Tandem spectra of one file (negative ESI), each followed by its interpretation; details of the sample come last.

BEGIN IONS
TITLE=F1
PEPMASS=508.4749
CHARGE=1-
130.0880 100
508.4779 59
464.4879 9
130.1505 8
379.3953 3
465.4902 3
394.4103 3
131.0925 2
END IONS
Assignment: Likely formula C32H63NO3 ([M-H]-, ion C32H62NO3-). Class: Carboxylic acids and derivatives. Estimated probability 0.97. Eluted at 292 s. Collision energy 20.
Structure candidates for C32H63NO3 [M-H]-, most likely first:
- 2-(hexacosanoylamino)-4-methylpentanoic acid, CCCCCCCCCCCCCCCCCCCCCCCCCC(=O)NC(CC(C)C)C(=O)O (in silico), p=0.16
- 2-(hexacosanoylamino)-3-methylpentanoic acid, CCCCCCCCCCCCCCCCCCCCCCCCCC(=O)NC(C(=O)O)C(C)CC (in silico), p=0.09
- not listed, p=0.75
Annotated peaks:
- m/z 508.4779 precursor
- m/z 130.0880 C6H12NO2-

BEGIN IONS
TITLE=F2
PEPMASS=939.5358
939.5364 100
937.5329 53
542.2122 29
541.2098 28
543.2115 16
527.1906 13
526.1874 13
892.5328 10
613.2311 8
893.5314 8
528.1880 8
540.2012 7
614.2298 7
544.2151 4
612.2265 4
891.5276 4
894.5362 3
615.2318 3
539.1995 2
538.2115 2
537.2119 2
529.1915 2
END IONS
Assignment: Unknown. Eluted at 314 s. Collision energy 20.

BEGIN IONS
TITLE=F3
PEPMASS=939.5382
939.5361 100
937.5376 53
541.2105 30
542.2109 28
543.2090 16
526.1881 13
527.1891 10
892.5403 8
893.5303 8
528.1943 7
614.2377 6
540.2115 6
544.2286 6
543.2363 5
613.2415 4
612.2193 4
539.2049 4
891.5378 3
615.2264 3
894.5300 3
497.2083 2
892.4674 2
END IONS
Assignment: Unassigned. Eluted at 322 s. Collision energy 20.

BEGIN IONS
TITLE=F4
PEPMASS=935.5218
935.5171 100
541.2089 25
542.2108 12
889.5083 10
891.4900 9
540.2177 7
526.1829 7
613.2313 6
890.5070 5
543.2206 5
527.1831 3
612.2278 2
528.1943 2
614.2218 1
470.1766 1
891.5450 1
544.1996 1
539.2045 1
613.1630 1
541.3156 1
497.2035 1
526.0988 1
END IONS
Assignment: No annotation. Eluted at 297 s. Collision energy 20.

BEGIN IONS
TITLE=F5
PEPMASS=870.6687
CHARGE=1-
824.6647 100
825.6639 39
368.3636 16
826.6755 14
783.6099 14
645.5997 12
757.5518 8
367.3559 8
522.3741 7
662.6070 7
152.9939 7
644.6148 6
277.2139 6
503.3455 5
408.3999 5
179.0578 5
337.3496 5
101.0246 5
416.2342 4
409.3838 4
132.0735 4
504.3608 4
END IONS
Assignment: The ion is C49H92NO11-. Class: Sphingolipids. Estimated probability 0.98. Eluted at 329 s. Collision energy 20.
Annotated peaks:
- m/z 826.6755 C48H92NO9- (CO2 lost)
- m/z 824.6647 C48H90NO9- (CH2O2 lost)
- m/z 757.5518 C42H77O11-
- m/z 662.6070 C42H80NO4-
- m/z 644.6148 C46H78N-
- m/z 409.3838 C30H49-
- m/z 367.3559 C24H47O2-
- m/z 337.3496 C23H45O-
- m/z 101.0246 C4H5O3-

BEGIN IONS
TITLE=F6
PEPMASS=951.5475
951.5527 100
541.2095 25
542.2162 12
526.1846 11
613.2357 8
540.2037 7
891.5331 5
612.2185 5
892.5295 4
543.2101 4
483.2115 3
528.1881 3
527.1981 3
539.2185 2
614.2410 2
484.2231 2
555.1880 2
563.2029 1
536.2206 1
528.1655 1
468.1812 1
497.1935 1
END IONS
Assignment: Unknown. Eluted at 315 s. Collision energy 20.

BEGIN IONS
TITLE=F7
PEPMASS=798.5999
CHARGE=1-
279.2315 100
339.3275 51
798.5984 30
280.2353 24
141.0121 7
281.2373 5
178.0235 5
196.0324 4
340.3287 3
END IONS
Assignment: Likely formula C45H86NO8P ([M-H]-, ion C45H85NO8P-). Class: Glycerophospholipids. Estimated probability 0.99. Eluted at 335 s. Collision energy 20.
Annotated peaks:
- m/z 798.5984 precursor
- m/z 339.3275 C22H43O2-
- m/z 279.2315 C18H31O2-

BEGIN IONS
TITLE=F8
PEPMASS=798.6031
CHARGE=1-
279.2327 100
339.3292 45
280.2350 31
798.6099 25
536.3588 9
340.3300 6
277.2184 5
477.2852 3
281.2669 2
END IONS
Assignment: Likely formula C45H86NO8P ([M-H]-, ion C45H85NO8P-). Class: Glycerophospholipids. Estimated probability 0.99. Eluted at 334 s. Collision energy 20.
Annotated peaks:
- m/z 798.6099 precursor
- m/z 339.3292 C22H43O2-
- m/z 279.2327 C18H31O2-

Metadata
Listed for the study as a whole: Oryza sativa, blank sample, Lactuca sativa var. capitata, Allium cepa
Acquired on: Waters Xevo G2 Q-Tof
Sample metadata: growth med: soil (promix and vermiculite); organism: Cucumis sativus; tissue: leaf, stem; cultivar: Syakitto
Title: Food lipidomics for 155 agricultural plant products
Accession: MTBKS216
